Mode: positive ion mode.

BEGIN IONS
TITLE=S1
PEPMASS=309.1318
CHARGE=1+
95.012 8 C5H3O2+
95.047 17
99.043 10 C5H7O2+
105.067 13
107.085 7 C8H11+
117.068 10 C9H9+ (loss of C7H12O6)
119.083 13
121.099 11
123.043 28 C7H7O2+ (loss of C9H14O4)
127.038 12 C6H7O3+ (loss of C10H14O3)
131.085 13 C10H11+ (loss of C6H10O6)
135.079 6 C9H11O+ (loss of C7H10O5)
144.091 8
145.063 14 C10H9O+ (loss of C6H12O5)
145.100 10 C11H13+ (loss of C5H8O6)
149.061 8
149.131 8 C11H17+ (loss of C5H4O6)
159.076 8
159.116 71 C12H15+ (loss of C4H6O6)
160.116 11
163.073 11 C10H11O2+ (loss of C6H10O4)
177.122 8
187.109 11
205.120 100 C13H17O2+ (loss of C3H4O4)
206.126 18
223.132 19 C13H19O3+ (loss of C3H2O3)
291.125 17
307.128 6
END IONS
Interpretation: Composition C16H21O6+; not identified further. (p = 0.97). Retention time: 1.9 min.

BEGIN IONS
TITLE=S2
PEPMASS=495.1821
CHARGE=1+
93.068 4 C7H9+
107.084 2 C8H11+
121.100 11 C9H13+
127.039 2
145.049 2 C6H9O4+
147.115 4 C11H15+
149.095 7 C10H13O+
150.091 3
163.059 2 C6H11O5+
163.111 2 C11H15O+
167.105 6 C10H15O2+
177.053 2 C10H9O3+
189.127 4 C13H17O+
207.137 6 C13H19O2+
229.116 5
230.119 2
231.051 2
245.061 3 C8H14NaO7+
287.033 4
289.051 42 C9H14NaO9+
290.055 5
293.136 2 C16H21O5+
305.101 3 C16H17O6+ (loss of C6H15NaO5)
311.148 19 C16H23O6+ (loss of C6H9NaO5)
323.118 3
451.193 4
477.233 3
495.182 100 C22H32NaO11+ (precursor)
END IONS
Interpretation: Ion C22H32NaO11+, likely [M+Na]+ of C22H32O11; structure open. (p = 0.96). Retention time: 2.2 min.

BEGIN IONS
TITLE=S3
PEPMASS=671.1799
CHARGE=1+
119.068 6
145.050 10
150.092 6
177.049 12
197.130 4
201.060 6
205.047 5
207.061 8
219.102 18
227.095 5
285.124 13
286.138 5
293.079 5 C18H13O4+
332.055 17
346.965 4
347.074 100 C17H15O8+
348.035 4
348.082 22 C17H16O8+•
353.104 4 C13H21O11+
377.055 4
411.201 23
509.131 13
566.161 4
584.133 4
668.274 8
669.198 7
669.274 11
669.340 5
END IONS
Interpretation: Composition C29H35O18+; not identified further. Class: Flavonoids. (p = 0.96). Retention time: 2.3 min.

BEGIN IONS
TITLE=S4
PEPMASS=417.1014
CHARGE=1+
85.027 27 C4H5O2+
87.006 6
97.026 30
99.042 9
105.018 26 C3H5O4+
107.082 8
109.028 10 C6H5O2+
109.099 7 C8H13+
123.026 6
123.117 7 C9H15+
127.037 72 C6H7O3+
128.040 6
137.023 24 C7H5O3+
145.048 100 C6H9O4+
145.100 8 C11H13+
147.025 7
159.027 34 C6H7O5+
167.107 6
169.047 48 C8H9O4+
169.119 21
177.053 12 C10H9O3+
179.032 9 C9H7O4+
199.149 7
231.050 23
249.059 17 C9H13O8+ (loss of C8H8O4)
253.140 15
415.153 15
415.187 12
END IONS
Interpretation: Ion C17H21O12+, likely [M+H]+ of C17H20O12; structure open. (p = 0.95). Retention time: 2.4 min.

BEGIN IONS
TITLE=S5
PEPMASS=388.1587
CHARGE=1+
85.028 54 C4H5O2+
87.007 7 C3H3O3+
97.027 14 C5H5O2+
105.018 73 C3H5O4+
109.029 9
109.106 7
127.038 80 C6H7O3+
128.042 10
129.013 9
145.050 65
147.030 12
149.052 7
159.029 18
162.050 7
175.039 8
177.043 10
189.039 12
205.040 8
213.037 9 C9H9O6+ (loss of C8H17NO3)
229.086 8
231.048 62 C9H11O7+ (loss of C8H15NO2)
249.059 52 C9H13O8+ (loss of C8H13NO)
250.058 11
341.088 8
351.110 13
356.140 8
386.167 9
388.158 100 C17H26NO9+ (precursor)
END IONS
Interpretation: Composition C17H26NO9+; not identified further. (p = 0.92). Retention time: 2.6 min.

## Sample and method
Organism: Citrus sinensis
Acquired on: maXis 4G
Preparation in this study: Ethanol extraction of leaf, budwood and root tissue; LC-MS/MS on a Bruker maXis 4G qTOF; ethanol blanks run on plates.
Health: Survivor
Material: Roots
Extract: ethanol
Strain: Parson Brown scion
Disease rating: 2
Setting: orchard grove
Genotype: rootstock Sour Orange
Data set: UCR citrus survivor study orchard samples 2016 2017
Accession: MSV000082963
